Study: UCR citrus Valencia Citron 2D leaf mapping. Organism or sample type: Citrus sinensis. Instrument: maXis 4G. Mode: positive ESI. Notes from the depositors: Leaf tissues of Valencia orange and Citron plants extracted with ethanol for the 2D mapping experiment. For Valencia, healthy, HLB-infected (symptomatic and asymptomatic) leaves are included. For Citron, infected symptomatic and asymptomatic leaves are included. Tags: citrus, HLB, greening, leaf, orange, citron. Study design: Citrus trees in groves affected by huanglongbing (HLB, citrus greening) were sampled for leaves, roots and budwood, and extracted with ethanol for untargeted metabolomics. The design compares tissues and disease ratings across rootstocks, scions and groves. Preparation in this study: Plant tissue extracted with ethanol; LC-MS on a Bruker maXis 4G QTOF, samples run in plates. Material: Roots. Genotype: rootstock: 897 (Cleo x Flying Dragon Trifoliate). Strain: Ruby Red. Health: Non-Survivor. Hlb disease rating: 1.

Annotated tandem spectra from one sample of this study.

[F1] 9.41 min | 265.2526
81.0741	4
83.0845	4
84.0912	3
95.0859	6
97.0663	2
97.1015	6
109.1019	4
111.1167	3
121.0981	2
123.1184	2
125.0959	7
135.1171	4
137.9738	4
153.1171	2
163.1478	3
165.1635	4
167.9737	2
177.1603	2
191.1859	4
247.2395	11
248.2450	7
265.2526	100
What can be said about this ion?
Composition C18H33O+; not identified further.
Annotated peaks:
83.0845 C6H11+
95.0859 C7H11+
97.1015 C7H13+
109.1019 C8H13+
111.1167 C8H15+
125.0959 C8H13O+
135.1171 C10H15+
163.1478 C12H19+
165.1635 C12H21+
247.2395 C18H31+
265.2526 C18H33O+ precursor

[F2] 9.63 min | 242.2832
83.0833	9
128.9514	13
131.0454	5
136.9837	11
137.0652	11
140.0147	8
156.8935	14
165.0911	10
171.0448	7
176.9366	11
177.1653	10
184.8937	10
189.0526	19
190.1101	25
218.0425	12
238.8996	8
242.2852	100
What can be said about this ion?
Unassigned.

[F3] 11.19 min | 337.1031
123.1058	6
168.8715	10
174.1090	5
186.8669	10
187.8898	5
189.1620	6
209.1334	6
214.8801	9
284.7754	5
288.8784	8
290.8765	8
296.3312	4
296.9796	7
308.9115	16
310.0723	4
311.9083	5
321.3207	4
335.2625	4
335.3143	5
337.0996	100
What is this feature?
No confident match or formula.

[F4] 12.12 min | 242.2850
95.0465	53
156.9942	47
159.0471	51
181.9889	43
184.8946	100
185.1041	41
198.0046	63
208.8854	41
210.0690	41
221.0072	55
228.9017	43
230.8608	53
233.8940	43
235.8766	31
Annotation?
No annotation.

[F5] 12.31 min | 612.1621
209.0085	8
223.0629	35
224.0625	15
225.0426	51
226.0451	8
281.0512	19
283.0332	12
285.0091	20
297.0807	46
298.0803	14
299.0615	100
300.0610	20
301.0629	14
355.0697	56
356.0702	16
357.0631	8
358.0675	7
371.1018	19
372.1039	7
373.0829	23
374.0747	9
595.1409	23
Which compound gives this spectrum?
No annotation.

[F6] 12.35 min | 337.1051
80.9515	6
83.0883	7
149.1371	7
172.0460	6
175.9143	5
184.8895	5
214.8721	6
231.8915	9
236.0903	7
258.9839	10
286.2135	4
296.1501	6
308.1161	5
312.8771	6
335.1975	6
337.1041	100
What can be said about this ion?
No annotation.

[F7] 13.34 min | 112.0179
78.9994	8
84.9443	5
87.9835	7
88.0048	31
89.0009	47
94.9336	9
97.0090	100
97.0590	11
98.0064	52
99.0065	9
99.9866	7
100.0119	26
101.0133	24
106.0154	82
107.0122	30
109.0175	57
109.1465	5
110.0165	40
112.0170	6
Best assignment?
Not annotated.

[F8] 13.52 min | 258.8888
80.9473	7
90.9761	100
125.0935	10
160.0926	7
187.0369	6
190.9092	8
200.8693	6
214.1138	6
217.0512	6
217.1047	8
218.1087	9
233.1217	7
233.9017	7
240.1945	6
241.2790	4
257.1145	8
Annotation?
Not annotated.

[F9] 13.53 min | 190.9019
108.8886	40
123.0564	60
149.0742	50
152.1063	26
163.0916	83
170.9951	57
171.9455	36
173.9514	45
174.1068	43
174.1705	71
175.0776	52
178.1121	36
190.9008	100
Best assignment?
Unassigned.

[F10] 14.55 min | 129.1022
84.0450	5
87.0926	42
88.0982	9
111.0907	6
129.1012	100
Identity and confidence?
C6H13N2O+; most likely C6H12N2O as [M+H]+. No structure assigned.
Annotated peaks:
84.0450 C4H6NO+
87.0926 C4H11N2+
111.0907 C6H11N2+
129.1012 C6H13N2O+ precursor
Ranked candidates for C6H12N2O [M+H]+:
1-Acetylpiperazine, CC(=O)N1CCNCC1: 0.23
not listed: 0.77
